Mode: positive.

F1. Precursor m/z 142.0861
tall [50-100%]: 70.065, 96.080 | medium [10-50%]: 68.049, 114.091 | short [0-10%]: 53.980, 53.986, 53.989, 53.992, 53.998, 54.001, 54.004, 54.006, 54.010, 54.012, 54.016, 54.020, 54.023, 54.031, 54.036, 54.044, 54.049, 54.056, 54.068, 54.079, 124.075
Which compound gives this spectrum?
Ion formula C7H12NO2+; adduct and structure open. Retention time: 1.1 min.
Peak assignments: 114.091 C6H12NO+ (CO lost) | 96.080 C6H10N+ (CH2O2 lost) | 70.065 C4H8N+ (C3H4O2 lost) | 68.049 C4H6N+ (C3H6O2 lost)
Candidates for C7H11NO2 [M+H]+, with the chance of each: 0.25 CC1OC(=O)C2CCCN12 | 0.75 something else

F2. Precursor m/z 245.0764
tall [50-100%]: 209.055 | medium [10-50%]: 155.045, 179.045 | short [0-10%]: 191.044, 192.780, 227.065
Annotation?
Pseudouridine, C9H12N2O6, [M+H]+, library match (level 2). SMILES O=c1[nH]cc(C2OC(CO)C(O)C2O)c(=O)[nH]1. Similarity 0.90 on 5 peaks. Retention time: 1.3 min.
Peak assignments: 227.065 C9H11N2O5+ (H2O lost) | 209.055 C9H9N2O4+ (2 H2O lost) | 191.044 C9H7N2O3+ (3 H2O lost) | 179.045 C8H7N2O3+ (CH6O3 lost) | 155.045 C6H7N2O3+ (C3H6O3 lost)

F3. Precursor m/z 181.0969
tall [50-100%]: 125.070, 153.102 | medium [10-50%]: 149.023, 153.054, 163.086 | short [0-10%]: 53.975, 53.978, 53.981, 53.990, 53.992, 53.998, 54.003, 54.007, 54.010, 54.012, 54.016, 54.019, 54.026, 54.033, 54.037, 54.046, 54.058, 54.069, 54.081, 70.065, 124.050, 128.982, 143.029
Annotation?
Ion formula C9H13N2O2+; adduct and structure open. Retention time: 2.0 min.
Peak assignments: 163.086 C9H11N2O+ (H2O lost) | 153.102 C8H13N2O+ (CO lost) | 125.070 C6H9N2O+ (C3H4O lost) | 70.065 C4H8N+ | 53.998 C2NO+

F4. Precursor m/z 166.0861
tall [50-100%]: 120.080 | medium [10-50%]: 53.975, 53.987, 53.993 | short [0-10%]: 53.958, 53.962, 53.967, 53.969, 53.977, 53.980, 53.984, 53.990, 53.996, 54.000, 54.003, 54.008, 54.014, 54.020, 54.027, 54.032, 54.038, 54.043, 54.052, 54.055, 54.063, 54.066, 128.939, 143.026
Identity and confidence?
Ion C9H12NO2+, likely [M+H]+ of C9H11NO2; structure open. Retention time: 2.2 min.
Peak assignments: 120.080 C8H10N+ (CH2O2 lost)

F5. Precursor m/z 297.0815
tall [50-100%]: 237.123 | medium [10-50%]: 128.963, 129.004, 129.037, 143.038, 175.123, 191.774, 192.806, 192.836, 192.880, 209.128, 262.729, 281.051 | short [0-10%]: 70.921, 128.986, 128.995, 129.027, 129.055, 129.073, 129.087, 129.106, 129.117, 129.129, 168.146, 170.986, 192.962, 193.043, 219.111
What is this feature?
Not annotated. Retention time: 2.6 min.

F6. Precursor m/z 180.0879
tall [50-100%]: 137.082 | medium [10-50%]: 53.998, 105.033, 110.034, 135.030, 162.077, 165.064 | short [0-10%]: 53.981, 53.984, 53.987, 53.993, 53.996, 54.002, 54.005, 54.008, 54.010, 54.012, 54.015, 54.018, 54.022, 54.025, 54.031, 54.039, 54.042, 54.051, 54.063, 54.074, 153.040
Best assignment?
Ion C7H10N5O+, likely [M+H]+ of C7H9N5O; structure open. Retention time: 2.8 min.
Peak assignments: 165.064 C6H7N5O+• | 162.077 C7H8N5+ (H2O lost) | 137.082 C6H9N4+ (HNCO lost) | 135.030 C5H3N4O+ (C2H7N lost) | 110.034 C4H4N3O+ (C3H6N2 lost)
Candidates for C7H9N5O [M+H]+, with the chance of each: 0.16 CN(C)c1nc2nc[nH]c2c(=O)[nH]1 | 0.84 something else

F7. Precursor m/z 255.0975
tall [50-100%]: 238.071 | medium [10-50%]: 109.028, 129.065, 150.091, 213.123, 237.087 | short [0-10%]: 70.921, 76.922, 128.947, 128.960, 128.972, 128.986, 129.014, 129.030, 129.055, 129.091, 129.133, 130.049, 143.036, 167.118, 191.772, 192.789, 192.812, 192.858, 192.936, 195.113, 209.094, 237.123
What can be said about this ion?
Ion formula C11H15N2O5+; adduct and structure open. Retention time: 3.0 min.
Peak assignments: 238.071 C11H12NO5+ (NH3 lost) | 237.087 C11H13N2O4+ (H2O lost) | 167.118 C9H15N2O+ (C2O4 lost) | 150.091 C9H12NO+ | 130.049 C5H8NO3+ | 129.065 C5H9N2O2+ | 109.028 C6H5O2+

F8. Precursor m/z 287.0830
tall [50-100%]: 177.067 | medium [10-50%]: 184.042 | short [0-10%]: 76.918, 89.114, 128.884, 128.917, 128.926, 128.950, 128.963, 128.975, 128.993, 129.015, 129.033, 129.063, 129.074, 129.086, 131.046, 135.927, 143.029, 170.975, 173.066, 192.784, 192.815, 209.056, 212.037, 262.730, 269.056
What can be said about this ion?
No annotation. Retention time: 3.1 min.

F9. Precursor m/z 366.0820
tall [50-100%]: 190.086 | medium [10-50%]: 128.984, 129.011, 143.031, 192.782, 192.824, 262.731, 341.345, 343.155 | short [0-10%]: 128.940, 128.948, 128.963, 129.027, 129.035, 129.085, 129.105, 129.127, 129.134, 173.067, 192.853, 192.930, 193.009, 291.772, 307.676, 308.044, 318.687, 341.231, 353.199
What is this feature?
Unassigned. Retention time: 3.6 min.

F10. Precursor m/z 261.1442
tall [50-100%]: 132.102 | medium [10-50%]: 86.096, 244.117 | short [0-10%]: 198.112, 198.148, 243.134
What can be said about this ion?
Formula C11H20N2O5, ion [M+H]+. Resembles gamma-Glutamylleucine (C(C)(C)CC(NC(=O)CCC(N)C(=O)O)C(=O)O) but not peak for peak; possibly an isomer. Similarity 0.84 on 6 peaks. Retention time: 3.8 min.
Peak assignments: 244.117 C11H18NO5+ (NH3 lost) | 243.134 C11H19N2O4+ (H2O lost) | 198.112 C10H16NO3+ (CH5NO2 lost) | 132.102 C6H14NO2+ | 86.096 C5H12N+

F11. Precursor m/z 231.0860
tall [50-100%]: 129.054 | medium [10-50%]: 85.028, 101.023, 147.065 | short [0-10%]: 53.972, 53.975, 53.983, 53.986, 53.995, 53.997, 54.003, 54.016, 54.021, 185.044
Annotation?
Ion C10H15O6+, likely [M+H]+ of C10H14O6; structure open. Retention time: 3.8 min.
Peak assignments: 185.044 C8H9O5+ (C2H6O lost) | 147.065 C6H11O4+ (C4H4O2 lost) | 129.054 C6H9O3+ | 101.023 C4H5O3+ | 85.028 C4H5O2+

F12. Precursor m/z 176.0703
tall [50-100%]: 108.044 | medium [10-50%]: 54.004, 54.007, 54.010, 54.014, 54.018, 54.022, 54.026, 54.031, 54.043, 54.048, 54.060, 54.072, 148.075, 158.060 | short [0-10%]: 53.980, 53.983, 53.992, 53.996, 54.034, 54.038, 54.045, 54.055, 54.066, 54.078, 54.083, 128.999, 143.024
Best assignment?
Ion C10H10NO2+, likely [M+H]+ of C10H9NO2; structure open. Retention time: 4.0 min.
Peak assignments: 158.060 C10H8NO+ (H2O lost) | 148.075 C9H10NO+ (CO lost) | 108.044 C6H6NO+ (C4H4O lost) | 54.034 C3H4N+

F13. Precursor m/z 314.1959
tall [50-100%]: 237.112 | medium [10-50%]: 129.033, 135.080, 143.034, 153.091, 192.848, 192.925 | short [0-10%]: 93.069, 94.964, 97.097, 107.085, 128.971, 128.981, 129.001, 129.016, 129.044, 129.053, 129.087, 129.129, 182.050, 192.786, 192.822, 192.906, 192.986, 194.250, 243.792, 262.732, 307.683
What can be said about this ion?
Ion formula C16H28NO5+; adduct and structure open. Retention time: 4.4 min.
Peak assignments: 237.112 C13H17O4+ (C3H11NO lost) | 153.091 C9H13O2+ | 135.080 C9H11O+ | 129.033 C9H5O+ | 128.981 C4HO5+ | 107.085 C8H11+ | 93.069 C7H9+

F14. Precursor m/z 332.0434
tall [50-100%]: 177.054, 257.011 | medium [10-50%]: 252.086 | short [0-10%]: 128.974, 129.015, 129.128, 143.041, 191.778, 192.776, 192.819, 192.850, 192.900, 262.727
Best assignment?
Ion C12H14NO8S+, likely [M+H]+ of C12H13NO8S; structure open. Retention time: 4.4 min.
Peak assignments: 257.011 C10H9O6S+ (C2H5NO2 lost) | 252.086 C12H14NO5+ (SO3 lost) | 177.054 C10H9O3+
Candidates for C12H13NO8S [M+H]+, with the chance of each: 0.17 COc1cc(C=CC(=O)NCC(=O)O)ccc1OS(=O)(=O)O (in silico) | 0.83 something else

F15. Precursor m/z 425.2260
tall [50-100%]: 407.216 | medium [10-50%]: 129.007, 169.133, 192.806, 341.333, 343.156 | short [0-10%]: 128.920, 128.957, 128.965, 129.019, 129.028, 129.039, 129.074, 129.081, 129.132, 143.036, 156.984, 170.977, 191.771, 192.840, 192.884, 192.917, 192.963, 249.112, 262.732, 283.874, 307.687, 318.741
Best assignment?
Unknown. Retention time: 4.5 min.

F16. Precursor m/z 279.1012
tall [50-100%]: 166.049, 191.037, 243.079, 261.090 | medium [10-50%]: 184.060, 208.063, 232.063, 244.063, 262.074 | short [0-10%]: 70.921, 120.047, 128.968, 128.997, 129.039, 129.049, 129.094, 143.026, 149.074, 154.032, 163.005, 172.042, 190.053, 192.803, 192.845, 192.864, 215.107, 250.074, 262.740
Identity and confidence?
Ion C10H19N2O5S+, likely [M+H]+ of C10H18N2O5S; structure open. Retention time: 4.6 min.
Peak assignments: 262.074 C10H16NO5S+ (NH3 lost) | 261.090 C10H17N2O4S+ (H2O lost) | 250.074 C9H16NO5S+ (CH3N lost) | 244.063 C10H14NO4S+ (H2O + NH3 lost) | 243.079 C10H15N2O3S+ (2 H2O lost) | 232.063 C9H14NO4S+ (CH5NO lost) | 208.063 C7H14NO4S+ (C3H5NO lost) | 191.037 C7H11O4S+ (C3H8N2O lost) | 190.053 C7H12NO3S+ (C3H7NO2 lost) | 184.060 C8H10NO4+ (C2H9NOS lost) | 172.042 C7H10NO2S+ | 166.049 C8H8NO3+ | 163.005 C5H7O4S+ | 154.032 C7H8NOS+ | 149.074 C5H13N2OS+ | 120.047 C4H10NOS+

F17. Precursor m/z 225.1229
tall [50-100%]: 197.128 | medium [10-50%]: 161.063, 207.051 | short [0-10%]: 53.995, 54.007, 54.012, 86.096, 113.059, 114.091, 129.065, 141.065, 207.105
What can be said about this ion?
Ion formula C11H17N2O3+; adduct and structure open. This ion alone may not settle the call. Retention time: 4.7 min.
Peak assignments: 197.128 C10H17N2O2+ (CO lost) | 141.065 C6H9N2O2+ (C5H8O lost) | 129.065 C5H9N2O2+ (C6H8O lost)

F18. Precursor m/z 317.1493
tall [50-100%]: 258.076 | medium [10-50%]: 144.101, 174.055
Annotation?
Ion C17H21N2O4+, likely [M+H]+ of C17H20N2O4; structure open. Retention time: 5.2 min.
Peak assignments: 258.076 C14H12NO4+ (C3H9N lost) | 174.055 C10H8NO2+ | 144.101 C7H14NO2+

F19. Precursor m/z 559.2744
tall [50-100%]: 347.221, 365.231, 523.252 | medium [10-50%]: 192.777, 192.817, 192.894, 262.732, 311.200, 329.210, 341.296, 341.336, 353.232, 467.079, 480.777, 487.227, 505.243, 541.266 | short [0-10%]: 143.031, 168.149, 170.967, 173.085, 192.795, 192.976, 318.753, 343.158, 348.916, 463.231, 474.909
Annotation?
Ion formula C27H43O12+; adduct and structure open. Retention time: 5.7 min.
Peak assignments: 523.252 C27H39O10+ (2 H2O lost) | 505.243 C27H37O9+ (3 H2O lost) | 463.231 C25H35O8+ (C2H8O4 lost) | 365.231 C21H33O5+ | 353.232 C20H33O5+ | 347.221 C21H31O4+ | 343.158 C13H27O10+ | 329.210 C21H29O3+

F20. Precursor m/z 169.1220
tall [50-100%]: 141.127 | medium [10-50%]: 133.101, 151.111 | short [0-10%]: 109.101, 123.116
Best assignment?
Ion formula C10H17O2+; adduct and structure open. Retention time: 5.8 min.
Peak assignments: 151.111 C10H15O+ (H2O lost) | 141.127 C9H17O+ (CO lost) | 133.101 C10H13+ (2 H2O lost)

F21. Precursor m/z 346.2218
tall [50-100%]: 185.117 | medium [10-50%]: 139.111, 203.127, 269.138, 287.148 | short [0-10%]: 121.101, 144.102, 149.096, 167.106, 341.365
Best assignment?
Ion formula C17H32NO6+; adduct and structure open. Retention time: 6.0 min.
Peak assignments: 287.148 C14H23O6+ (C3H9N lost) | 269.138 C14H21O5+ (C3H11NO lost) | 203.127 C10H19O4+ | 185.117 C10H17O3+ | 139.111 C9H15O+ | 121.101 C9H13+

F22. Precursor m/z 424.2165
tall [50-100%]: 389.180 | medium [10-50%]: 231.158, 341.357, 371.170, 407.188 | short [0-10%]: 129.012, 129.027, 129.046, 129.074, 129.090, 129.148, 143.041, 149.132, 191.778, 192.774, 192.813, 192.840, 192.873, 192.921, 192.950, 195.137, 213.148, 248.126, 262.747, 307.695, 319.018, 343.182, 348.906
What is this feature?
Ion C18H34NO10+, likely [M+NH4]+ of C18H30O10; structure open. Retention time: 6.5 min.
Peak assignments: 389.180 C18H29O9+ (H2O + NH3 lost) | 371.170 C18H27O8+ (2 H2O + NH3 lost) | 231.158 C12H23O4+ | 213.148 C12H21O3+ | 195.137 C12H19O2+

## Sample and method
Source: Homo sapiens
MS platform: LTQ Orbitrap
Time: 48 h
Treatment: blueberry (Vaccinium corymbosum) supplement
Method: positive ionization, DDA, LTQ Orbitrap
Material: urine
Data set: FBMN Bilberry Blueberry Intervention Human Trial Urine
